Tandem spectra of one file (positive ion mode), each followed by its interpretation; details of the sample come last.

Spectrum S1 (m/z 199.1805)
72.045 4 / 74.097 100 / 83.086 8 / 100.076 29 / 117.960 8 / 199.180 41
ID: Ion C11H23N2O+, likely [M+H]+ of C11H22N2O; structure open. Class: Organic carbonic acids and derivatives. Estimated probability 0.95. tR 9.1 min.
Peaks: 72.045 C3H6NO+; 74.097 C4H12N+; 83.086 C6H11+; 100.076 C5H10NO+; 199.180 C11H23N2O+ precursor
Possible structures for C11H22N2O [M+H]+ (probability): 3-cyclohexyl-1,1-diethylurea, CCN(CC)C(=O)NC1CCCCC1 (0.20); not listed (0.80)

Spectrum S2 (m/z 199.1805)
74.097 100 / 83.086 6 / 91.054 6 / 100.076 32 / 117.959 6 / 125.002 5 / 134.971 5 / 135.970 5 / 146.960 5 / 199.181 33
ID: Ion C11H23N2O+, likely [M+H]+ of C11H22N2O; structure open. Class: Organic carbonic acids and derivatives. Estimated probability 0.92. tR 6.1 min.
Peaks: 74.097 C4H12N+; 83.086 C6H11+; 91.054 C7H7+; 100.076 C5H10NO+; 199.181 C11H23N2O+ precursor
Possible structures for C11H22N2O [M+H]+ (probability): 3-cyclohexyl-1,1-diethylurea, CCN(CC)C(=O)NC1CCCCC1 (0.20); not listed (0.80)

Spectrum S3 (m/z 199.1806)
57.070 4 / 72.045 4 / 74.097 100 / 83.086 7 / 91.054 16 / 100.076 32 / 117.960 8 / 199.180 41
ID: Ion C11H23N2O+, likely [M+H]+ of C11H22N2O; structure open. Class: Organic carbonic acids and derivatives. Estimated probability 0.93. tR 6.6 min.
Peaks: 57.070 C4H9+; 72.045 C3H6NO+; 74.097 C4H12N+; 83.086 C6H11+; 91.054 C7H7+; 100.076 C5H10NO+; 199.180 C11H23N2O+ precursor
Possible structures for C11H22N2O [M+H]+ (probability): 3-cyclohexyl-1,1-diethylurea, CCN(CC)C(=O)NC1CCCCC1 (0.20); not listed (0.80)

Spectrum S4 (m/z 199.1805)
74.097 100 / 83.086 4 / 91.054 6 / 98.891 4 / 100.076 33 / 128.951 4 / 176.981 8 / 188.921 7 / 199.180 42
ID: Ion C11H23N2O+, likely [M+H]+ of C11H22N2O; structure open. Class: Organic carbonic acids and derivatives. Estimated probability 0.93. tR 4.0 min.
Peaks: 74.097 C4H12N+; 83.086 C6H11+; 91.054 C7H7+; 100.076 C5H10NO+; 199.180 C11H23N2O+ precursor
Possible structures for C11H22N2O [M+H]+ (probability): 3-cyclohexyl-1,1-diethylurea, CCN(CC)C(=O)NC1CCCCC1 (0.20); not listed (0.80)

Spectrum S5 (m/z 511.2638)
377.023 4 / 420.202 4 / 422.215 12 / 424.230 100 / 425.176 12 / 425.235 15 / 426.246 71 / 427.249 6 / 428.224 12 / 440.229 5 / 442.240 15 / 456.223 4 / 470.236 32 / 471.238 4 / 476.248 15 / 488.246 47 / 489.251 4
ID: Unassigned. tR 5.9 min.

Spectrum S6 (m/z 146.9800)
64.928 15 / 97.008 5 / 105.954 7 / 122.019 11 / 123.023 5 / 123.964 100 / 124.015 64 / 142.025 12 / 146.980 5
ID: Unassigned. tR 4.2 min.

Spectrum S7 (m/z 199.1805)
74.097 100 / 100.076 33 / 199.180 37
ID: Ion C11H23N2O+, likely [M+H]+ of C11H22N2O; structure open. Class: Organic carbonic acids and derivatives. Estimated probability 0.95. tR 5.0 min.
Peaks: 74.097 C4H12N+; 100.076 C5H10NO+; 199.180 C11H23N2O+ precursor
Possible structures for C11H22N2O [M+H]+ (probability): 3-cyclohexyl-1,1-diethylurea, CCN(CC)C(=O)NC1CCCCC1 (0.20); not listed (0.80)

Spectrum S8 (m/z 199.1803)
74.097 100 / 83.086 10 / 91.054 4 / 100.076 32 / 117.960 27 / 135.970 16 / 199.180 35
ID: Ion C11H23N2O+, likely [M+H]+ of C11H22N2O; structure open. Class: Organic carbonic acids and derivatives. Estimated probability 0.96. tR 8.1 min.
Peaks: 74.097 C4H12N+; 83.086 C6H11+; 91.054 C7H7+; 100.076 C5H10NO+; 199.180 C11H23N2O+ precursor
Possible structures for C11H22N2O [M+H]+ (probability): 3-cyclohexyl-1,1-diethylurea, CCN(CC)C(=O)NC1CCCCC1 (0.27); not listed (0.73)

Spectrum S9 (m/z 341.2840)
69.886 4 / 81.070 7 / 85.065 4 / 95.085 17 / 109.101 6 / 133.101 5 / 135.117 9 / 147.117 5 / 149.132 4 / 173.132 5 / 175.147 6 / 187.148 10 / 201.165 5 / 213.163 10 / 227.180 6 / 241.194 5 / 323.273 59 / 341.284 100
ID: The ion is C24H37O+. Class: Steroids and steroid derivatives. Estimated probability 1.00. tR 7.9 min.
Peaks: 81.070 C6H9+; 85.065 C5H9O+; 95.085 C7H11+; 109.101 C8H13+; 133.101 C10H13+; 135.117 C10H15+; 147.117 C11H15+; 149.132 C11H17+; 173.132 C13H17+; 187.148 C14H19+; 213.163 C16H21+; 227.180 C17H23+; 323.273 C24H35+; 341.284 C24H37O+ precursor

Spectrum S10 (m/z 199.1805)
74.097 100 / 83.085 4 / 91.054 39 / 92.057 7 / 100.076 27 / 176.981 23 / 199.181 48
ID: Ion C11H23N2O+, likely [M+H]+ of C11H22N2O; structure open. Estimated probability 0.94. tR 3.0 min.
Peaks: 74.097 C4H12N+; 83.085 C6H11+; 91.054 C7H7+; 100.076 C5H10NO+; 199.181 C11H23N2O+ precursor
Possible structures for C11H22N2O [M+H]+ (probability): 3-cyclohexyl-1,1-diethylurea, CCN(CC)C(=O)NC1CCCCC1 (0.21); not listed (0.79)

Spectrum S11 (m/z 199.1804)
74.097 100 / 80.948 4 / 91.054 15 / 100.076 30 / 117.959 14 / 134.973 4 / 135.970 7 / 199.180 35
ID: Ion C11H23N2O+, likely [M+H]+ of C11H22N2O; structure open. Class: Organic carbonic acids and derivatives. Estimated probability 0.97. tR 7.1 min.
Peaks: 74.097 C4H12N+; 91.054 C7H7+; 100.076 C5H10NO+; 199.180 C11H23N2O+ precursor
Possible structures for C11H22N2O [M+H]+ (probability): 3-cyclohexyl-1,1-diethylurea, CCN(CC)C(=O)NC1CCCCC1 (0.27); not listed (0.73)

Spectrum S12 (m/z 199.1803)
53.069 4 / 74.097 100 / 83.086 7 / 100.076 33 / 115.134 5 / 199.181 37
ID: Ion C11H23N2O+, likely [M+H]+ of C11H22N2O; structure open. Class: Organic carbonic acids and derivatives. Estimated probability 0.95. tR 11.7 min.
Peaks: 74.097 C4H12N+; 83.086 C6H11+; 100.076 C5H10NO+; 199.181 C11H23N2O+ precursor
Possible structures for C11H22N2O [M+H]+ (probability): 3-cyclohexyl-1,1-diethylurea, CCN(CC)C(=O)NC1CCCCC1 (0.20); not listed (0.80)

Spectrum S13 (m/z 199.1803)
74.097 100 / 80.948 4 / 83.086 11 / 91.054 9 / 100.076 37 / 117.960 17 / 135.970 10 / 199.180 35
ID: Ion C11H23N2O+, likely [M+H]+ of C11H22N2O; structure open. Estimated probability 0.96. tR 8.6 min.
Peaks: 74.097 C4H12N+; 83.086 C6H11+; 91.054 C7H7+; 100.076 C5H10NO+; 199.180 C11H23N2O+ precursor
Possible structures for C11H22N2O [M+H]+ (probability): 3-cyclohexyl-1,1-diethylurea, CCN(CC)C(=O)NC1CCCCC1 (0.27); not listed (0.73)

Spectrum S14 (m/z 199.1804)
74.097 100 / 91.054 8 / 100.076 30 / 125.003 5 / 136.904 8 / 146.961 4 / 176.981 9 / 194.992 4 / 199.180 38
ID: Ion C11H23N2O+, likely [M+H]+ of C11H22N2O; structure open. Estimated probability 0.95. tR 3.5 min.
Peaks: 74.097 C4H12N+; 91.054 C7H7+; 100.076 C5H10NO+; 199.180 C11H23N2O+ precursor
Possible structures for C11H22N2O [M+H]+ (probability): 3-cyclohexyl-1,1-diethylurea, CCN(CC)C(=O)NC1CCCCC1 (0.21); not listed (0.79)

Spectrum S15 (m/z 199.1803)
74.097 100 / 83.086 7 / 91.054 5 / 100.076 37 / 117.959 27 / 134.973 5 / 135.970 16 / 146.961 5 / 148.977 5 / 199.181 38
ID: Ion C11H23N2O+, likely [M+H]+ of C11H22N2O; structure open. Class: Organic carbonic acids and derivatives. Estimated probability 0.92. tR 7.6 min.
Peaks: 74.097 C4H12N+; 83.086 C6H11+; 91.054 C7H7+; 100.076 C5H10NO+; 199.181 C11H23N2O+ precursor
Possible structures for C11H22N2O [M+H]+ (probability): 3-cyclohexyl-1,1-diethylurea, CCN(CC)C(=O)NC1CCCCC1 (0.38); not listed (0.62)

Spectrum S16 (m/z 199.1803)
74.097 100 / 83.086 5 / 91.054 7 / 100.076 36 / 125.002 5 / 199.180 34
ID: Ion C11H23N2O+, likely [M+H]+ of C11H22N2O; structure open. Class: Organic carbonic acids and derivatives. Estimated probability 0.95. tR 4.5 min.
Peaks: 74.097 C4H12N+; 83.086 C6H11+; 91.054 C7H7+; 100.076 C5H10NO+; 199.180 C11H23N2O+ precursor
Possible structures for C11H22N2O [M+H]+ (probability): 3-cyclohexyl-1,1-diethylurea, CCN(CC)C(=O)NC1CCCCC1 (0.20); not listed (0.80)

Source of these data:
Acquired on: Q Exactive
Method: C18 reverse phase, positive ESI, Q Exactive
Run type: standard
Study: ONR Primary Bile acids
